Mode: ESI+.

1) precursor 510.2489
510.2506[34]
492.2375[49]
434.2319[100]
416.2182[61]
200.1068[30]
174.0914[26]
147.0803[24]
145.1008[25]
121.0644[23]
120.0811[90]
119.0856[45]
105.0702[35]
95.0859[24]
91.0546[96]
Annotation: Ion formula C29H36NO7+; adduct and structure open. Estimated probability 0.96. Elutes at 3.8 min.
Peak formulas, by exact mass: 91.0546 = C7H7+; 95.0859 = C7H11+; 105.0702 = C8H9+; 119.0856 = C9H11+; 120.0811 = C8H10N+; 121.0644 = C8H9O+; 145.1008 = C11H13+; 147.0803 = C10H11O+; 174.0914 = C11H12NO+; 200.1068 = C13H14NO+; 434.2319 = C27H32NO4+ loss of C2H4O3; 492.2375 = C29H34NO6+ loss of H2O; 510.2506 = C29H36NO7+ precursor

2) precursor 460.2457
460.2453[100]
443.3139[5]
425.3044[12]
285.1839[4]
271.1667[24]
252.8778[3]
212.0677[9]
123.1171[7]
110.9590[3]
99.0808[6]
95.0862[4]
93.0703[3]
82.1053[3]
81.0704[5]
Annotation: Ion formula C27H35NNaO4+; adduct and structure open. This ion alone may not settle the call. Estimated probability 0.93. Elutes at 3.7 min.
Peak formulas, by exact mass: 81.0704 = C6H9+; 93.0703 = C7H9+; 95.0862 = C7H11+; 99.0808 = C6H11O+; 123.1171 = C9H15+; 271.1667 = C16H24NaO2+; 285.1839 = C17H26NaO2+; 460.2453 = C27H35NNaO4+ precursor

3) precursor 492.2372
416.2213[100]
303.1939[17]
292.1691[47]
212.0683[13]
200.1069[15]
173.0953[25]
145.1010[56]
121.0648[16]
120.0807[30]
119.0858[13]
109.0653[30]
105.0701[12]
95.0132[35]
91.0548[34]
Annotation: Ion formula C29H34NO6+; adduct and structure open. This ion alone may not settle the call. Estimated probability 0.92. Elutes at 3.7 min.
Peak formulas, by exact mass: 91.0548 = C7H7+; 95.0132 = C5H3O2+; 105.0701 = C8H9+; 109.0653 = C7H9O+; 119.0858 = C9H11+; 120.0807 = C8H10N+; 121.0648 = C8H9O+; 145.1010 = C11H13+; 200.1069 = C13H14NO+; 212.0683 = C10H12O5+•; 292.1691 = C20H22NO+; 416.2213 = C27H30NO3+ loss of C2H4O3

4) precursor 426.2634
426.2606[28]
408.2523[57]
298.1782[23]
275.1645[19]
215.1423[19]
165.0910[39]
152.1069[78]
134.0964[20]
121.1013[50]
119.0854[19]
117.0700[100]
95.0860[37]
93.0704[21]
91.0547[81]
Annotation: Ion formula C26H36NO4+; adduct and structure open. Estimated probability 0.99. Elutes at 3.6 min.
Peak formulas, by exact mass: 91.0547 = C7H7+; 93.0704 = C7H9+; 95.0860 = C7H11+; 117.0700 = C9H9+; 119.0854 = C9H11+; 121.1013 = C9H13+; 134.0964 = C9H12N+; 152.1069 = C9H14NO+; 165.0910 = C10H13O2+; 275.1645 = C17H23O3+; 426.2606 = C26H36NO4+ precursor

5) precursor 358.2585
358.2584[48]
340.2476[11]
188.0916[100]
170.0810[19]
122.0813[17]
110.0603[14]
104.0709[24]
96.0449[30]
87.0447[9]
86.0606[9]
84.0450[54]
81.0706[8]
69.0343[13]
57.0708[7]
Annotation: Ion formula C19H36NO5+; adduct and structure open. Estimated probability 0.97. Elutes at 3.6 min.
Peak formulas, by exact mass: 57.0708 = C4H9+; 69.0343 = C4H5O+; 81.0706 = C6H9+; 84.0450 = C4H6NO+; 86.0606 = C4H8NO+; 87.0447 = C4H7O2+; 96.0449 = C5H6NO+; 104.0709 = C4H10NO2+; 110.0603 = C6H8NO+; 122.0813 = C4H12NO3+; 170.0810 = C8H12NO3+; 188.0916 = C8H14NO4+; 340.2476 = C19H34NO4+ loss of H2O; 358.2584 = C19H36NO5+ precursor

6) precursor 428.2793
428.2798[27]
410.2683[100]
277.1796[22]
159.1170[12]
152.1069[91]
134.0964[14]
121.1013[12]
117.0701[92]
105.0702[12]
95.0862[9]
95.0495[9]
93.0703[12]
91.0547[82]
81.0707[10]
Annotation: Ion formula C26H38NO4+; adduct and structure open. Estimated probability 0.99. Elutes at 3.7 min.
Peak formulas, by exact mass: 81.0707 = C6H9+; 91.0547 = C7H7+; 93.0703 = C7H9+; 95.0495 = C6H7O+; 95.0862 = C7H11+; 105.0702 = C8H9+; 117.0701 = C9H9+; 121.1013 = C9H13+; 134.0964 = C9H12N+; 152.1069 = C9H14NO+; 159.1170 = C12H15+; 277.1796 = C17H25O3+; 410.2683 = C26H36NO3+ loss of H2O; 428.2798 = C26H38NO4+ precursor

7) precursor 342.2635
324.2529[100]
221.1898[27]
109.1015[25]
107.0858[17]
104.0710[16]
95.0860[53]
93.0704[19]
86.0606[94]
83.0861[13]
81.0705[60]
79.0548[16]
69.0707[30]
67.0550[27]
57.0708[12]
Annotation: Ion formula C19H36NO4+; adduct and structure open. This ion alone may not settle the call. Estimated probability 0.91. Elutes at 3.6 min.
Peak formulas, by exact mass: 57.0708 = C4H9+; 67.0550 = C5H7+; 69.0707 = C5H9+; 79.0548 = C6H7+; 81.0705 = C6H9+; 83.0861 = C6H11+; 86.0606 = C4H8NO+; 93.0704 = C7H9+; 95.0860 = C7H11+; 104.0710 = C4H10NO2+; 107.0858 = C8H11+; 109.1015 = C8H13+; 221.1898 = C15H25O+; 324.2529 = C19H34NO3+ loss of H2O

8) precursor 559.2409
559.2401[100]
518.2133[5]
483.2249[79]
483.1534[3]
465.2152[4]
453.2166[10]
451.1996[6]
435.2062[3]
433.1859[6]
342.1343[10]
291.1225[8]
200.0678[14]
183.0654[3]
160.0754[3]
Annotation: Ion formula C30H36N2NaO7+; adduct and structure open. This ion alone may not settle the call. Estimated probability 0.98. Elutes at 3.5 min.
Peak formulas, by exact mass: 200.0678 = C10H11NNaO2+; 291.1225 = C16H19O5+; 342.1343 = C19H20NO5+; 451.1996 = C27H28N2NaO3+; 465.2152 = C28H30N2NaO3+ loss of C2H6O4; 483.2249 = C28H32N2NaO4+ loss of C2H4O3; 559.2401 = C30H36N2NaO7+ precursor

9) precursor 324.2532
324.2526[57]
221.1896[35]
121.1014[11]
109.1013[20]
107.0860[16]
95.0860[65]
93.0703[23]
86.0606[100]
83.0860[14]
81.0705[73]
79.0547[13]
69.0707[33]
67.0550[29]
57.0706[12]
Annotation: Ion formula C19H34NO3+; adduct and structure open. Estimated probability 0.99. May be an in-source fragment of scan 7. Elutes at 3.7 min.
Peak formulas, by exact mass: 57.0706 = C4H9+; 67.0550 = C5H7+; 69.0707 = C5H9+; 79.0547 = C6H7+; 81.0705 = C6H9+; 83.0860 = C6H11+; 86.0606 = C4H8NO+; 93.0703 = C7H9+; 95.0860 = C7H11+; 107.0860 = C8H11+; 109.1013 = C8H13+; 121.1014 = C9H13+; 221.1896 = C15H25O+; 324.2526 = C19H34NO3+ precursor

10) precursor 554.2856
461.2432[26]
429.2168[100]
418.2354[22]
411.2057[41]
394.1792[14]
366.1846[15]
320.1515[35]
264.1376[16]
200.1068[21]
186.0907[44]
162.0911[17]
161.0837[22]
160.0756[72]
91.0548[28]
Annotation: Ion formula C30H40N3O7+; adduct and structure open. Estimated probability 0.95. Elutes at 3.5 min.
Peak formulas, by exact mass: 91.0548 = C7H7+; 160.0756 = C10H10NO+; 161.0837 = C10H11NO+•; 162.0911 = C10H12NO+; 200.1068 = C13H14NO+; 320.1515 = C20H20N2O2+•; 366.1846 = C23H26O4+•; 394.1792 = C24H26O5+•; 411.2057 = C24H29NO5+•; 418.2354 = C22H32N3O5+; 429.2168 = C27H29N2O3+; 461.2432 = C28H33N2O4+ loss of C2H7NO3

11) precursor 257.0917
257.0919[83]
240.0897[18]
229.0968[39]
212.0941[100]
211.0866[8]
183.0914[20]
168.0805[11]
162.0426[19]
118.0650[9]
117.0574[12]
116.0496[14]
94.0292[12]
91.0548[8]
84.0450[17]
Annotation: Ion formula C14H13N2O3+; adduct and structure open. Estimated probability 1.00. Elutes at 3.6 min.
Peak formulas, by exact mass: 84.0450 = C4H6NO+; 91.0548 = C7H7+; 94.0292 = C5H4NO+; 116.0496 = C8H6N+; 117.0574 = C8H7N+•; 118.0650 = C8H8N+; 162.0426 = C8H6N2O2+•; 168.0805 = C12H10N+ loss of C2H3NO3; 183.0914 = C12H11N2+ loss of C2H2O3; 211.0866 = C13H11N2O+ loss of CH2O2; 212.0941 = C13H12N2O+•; 229.0968 = C13H13N2O2+ loss of CO; 240.0897 = C14H12N2O2+•; 257.0919 = C14H13N2O3+ precursor

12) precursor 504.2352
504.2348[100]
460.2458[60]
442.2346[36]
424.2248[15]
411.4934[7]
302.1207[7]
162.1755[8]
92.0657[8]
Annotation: Ion C28H35NNaO6+, likely [M+Na]+ of C28H35NO6; structure open. Estimated probability 0.96. Elutes at 3.7 min.
Peak formulas, by exact mass: 424.2248 = C27H31NNaO2+ loss of CH4O4; 442.2346 = C27H33NNaO3+ loss of CH2O3; 460.2458 = C27H35NNaO4+ loss of CO2; 504.2348 = C28H35NNaO6+ precursor

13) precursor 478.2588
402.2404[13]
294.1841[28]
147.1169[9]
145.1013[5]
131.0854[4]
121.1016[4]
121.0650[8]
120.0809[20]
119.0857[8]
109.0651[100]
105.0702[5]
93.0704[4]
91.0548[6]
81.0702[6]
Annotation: Ion formula C29H36NO5+; adduct and structure open. Estimated probability 0.97. Elutes at 3.8 min.
Peak formulas, by exact mass: 81.0702 = C6H9+; 91.0548 = C7H7+; 105.0702 = C8H9+; 109.0651 = C7H9O+; 119.0857 = C9H11+; 120.0809 = C8H10N+; 121.0650 = C8H9O+; 131.0854 = C10H11+; 145.1013 = C11H13+; 147.1169 = C11H15+; 294.1841 = C17H26O4+•
Candidates for C29H35NO5 [M+H]+, with the chance of each: Cytochalasin A, C=C1C(C)C2C(Cc3ccccc3)NC(=O)C23OC(=O)C=CC(=O)CCCC(C)CC=CC3C1O 0.09; COC(=O)OC12C(=O)NC(Cc3ccccc3)C1C(C)C(C)=CC2C=CCC(C)c1ccc(C)o1 (in silico) 0.03; none of these 0.88

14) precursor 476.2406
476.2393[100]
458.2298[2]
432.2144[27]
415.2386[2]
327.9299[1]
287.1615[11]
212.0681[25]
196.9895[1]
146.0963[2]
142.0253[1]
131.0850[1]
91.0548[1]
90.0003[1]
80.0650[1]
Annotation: Ion formula C27H35NNaO5+; adduct and structure open. This ion alone may not settle the call. Estimated probability 0.95. Elutes at 3.6 min.
Peak formulas, by exact mass: 91.0548 = C7H7+; 131.0850 = C10H11+; 146.0963 = C10H12N+; 212.0681 = C11H11NNaO2+; 287.1615 = C16H24NaO3+; 432.2144 = C25H31NNaO4+ loss of C2H4O; 458.2298 = C27H33NNaO4+ loss of H2O; 476.2393 = C27H35NNaO5+ precursor

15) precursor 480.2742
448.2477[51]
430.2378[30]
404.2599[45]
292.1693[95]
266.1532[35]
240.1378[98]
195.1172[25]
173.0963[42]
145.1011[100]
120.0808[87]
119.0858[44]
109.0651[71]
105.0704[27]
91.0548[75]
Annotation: Ion formula C29H38NO5+; adduct and structure open. Estimated probability 0.99. Elutes at 3.7 min.
Peak formulas, by exact mass: 91.0548 = C7H7+; 105.0704 = C8H9+; 109.0651 = C7H9O+; 119.0858 = C9H11+; 120.0808 = C8H10N+; 145.1011 = C11H13+; 173.0963 = C12H13O+; 195.1172 = C15H15+; 292.1693 = C20H22NO+; 404.2599 = C27H34NO2+ loss of C2H4O3; 430.2378 = C28H32NO3+ loss of CH6O2; 448.2477 = C28H34NO4+ loss of CH4O

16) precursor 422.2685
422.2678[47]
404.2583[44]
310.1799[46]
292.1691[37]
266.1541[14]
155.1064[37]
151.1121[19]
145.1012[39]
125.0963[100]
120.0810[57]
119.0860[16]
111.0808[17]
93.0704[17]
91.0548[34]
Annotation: Ion formula C27H36NO3+; adduct and structure open. Estimated probability 0.96. Elutes at 3.5 min.
Peak formulas, by exact mass: 91.0548 = C7H7+; 93.0704 = C7H9+; 111.0808 = C7H11O+; 119.0860 = C9H11+; 120.0810 = C8H10N+; 125.0963 = C8H13O+; 145.1012 = C11H13+; 151.1121 = C10H15O+; 155.1064 = C9H15O2+; 266.1541 = C18H20NO+; 292.1691 = C20H22NO+; 310.1799 = C20H24NO2+; 404.2583 = C27H34NO2+ loss of H2O; 422.2678 = C27H36NO3+ precursor

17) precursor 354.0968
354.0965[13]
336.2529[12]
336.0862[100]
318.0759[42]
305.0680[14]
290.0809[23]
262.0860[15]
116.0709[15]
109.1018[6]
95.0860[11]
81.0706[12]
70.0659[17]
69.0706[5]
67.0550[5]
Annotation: Ion C19H16NO6+, likely [M+H]+ of C19H15NO6; structure open. Estimated probability 0.88. Elutes at 3.5 min.
Peak formulas, by exact mass: 67.0550 = C5H7+; 69.0706 = C5H9+; 70.0659 = C4H8N+; 81.0706 = C6H9+; 262.0860 = C17H12NO2+ loss of C2H4O4; 290.0809 = C18H12NO3+ loss of CH2O2 + H2O; 305.0680 = C18H11NO4+•; 318.0759 = C19H12NO4+ loss of 2 H2O; 336.0862 = C19H14NO5+ loss of H2O; 354.0965 = C19H16NO6+ precursor

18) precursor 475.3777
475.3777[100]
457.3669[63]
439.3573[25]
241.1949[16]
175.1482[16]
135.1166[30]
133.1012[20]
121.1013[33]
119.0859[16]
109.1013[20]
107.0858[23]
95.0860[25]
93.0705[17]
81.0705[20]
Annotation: Level 3: related to the [M+H-H2O]+ ion of Panaxatriol, CC1(C)CCCC(C)(C2CCC3(C)C2C(O)CC2C4(C)CCC(O)C(C)(C)C4C(O)CC23C)O1, with +O (+15.9949 Da). Ion formula C30H51O4+. Most simply an extra oxygen (hydroxylated or oxidized form), position undetermined. The formula is firmer than the structure. Elutes at 3.7 min.
Peak formulas, by exact mass: 81.0705 = C6H9+; 93.0705 = C7H9+; 95.0860 = C7H11+; 107.0858 = C8H11+; 109.1013 = C8H13+; 119.0859 = C9H11+; 121.1013 = C9H13+; 133.1012 = C10H13+; 135.1166 = C10H15+; 175.1482 = C13H19+; 439.3573 = C30H47O2+ loss of 2 H2O; 457.3669 = C30H49O3+ loss of H2O; 475.3777 = C30H51O4+ precursor

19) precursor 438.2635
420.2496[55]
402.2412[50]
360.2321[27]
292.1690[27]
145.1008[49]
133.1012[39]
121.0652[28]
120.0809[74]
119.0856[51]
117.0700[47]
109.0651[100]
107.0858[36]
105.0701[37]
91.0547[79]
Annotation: Ion formula C27H36NO4+; adduct and structure open. Estimated probability 0.95. Elutes at 3.7 min.
Peak formulas, by exact mass: 91.0547 = C7H7+; 105.0701 = C8H9+; 107.0858 = C8H11+; 109.0651 = C7H9O+; 117.0700 = C9H9+; 119.0856 = C9H11+; 120.0809 = C8H10N+; 121.0652 = C8H9O+; 133.1012 = C10H13+; 145.1008 = C11H13+; 360.2321 = C25H30NO+ loss of C2H6O3

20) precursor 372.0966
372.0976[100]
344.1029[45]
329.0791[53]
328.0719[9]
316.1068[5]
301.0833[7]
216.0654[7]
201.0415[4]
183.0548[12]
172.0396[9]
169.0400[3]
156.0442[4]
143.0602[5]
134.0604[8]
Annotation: Ion C21H14N3O4+, likely [M+H]+ of C21H13N3O4; structure open. Estimated probability 0.95. Elutes at 3.6 min.
Peak formulas, by exact mass: 143.0602 = C9H7N2+; 156.0442 = C10H6NO+; 172.0396 = C10H6NO2+; 183.0548 = C11H7N2O+; 328.0719 = C19H10N3O3+ loss of C2H4O; 329.0791 = C19H11N3O3+•; 344.1029 = C20H14N3O3+ loss of CO; 372.0976 = C21H14N3O4+ precursor

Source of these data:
Source: Solanum tuberosum
Mass spectrometer: Orbitrap
Extract: methanol with 1% acetic acid
Material: tuber skin (periderm)
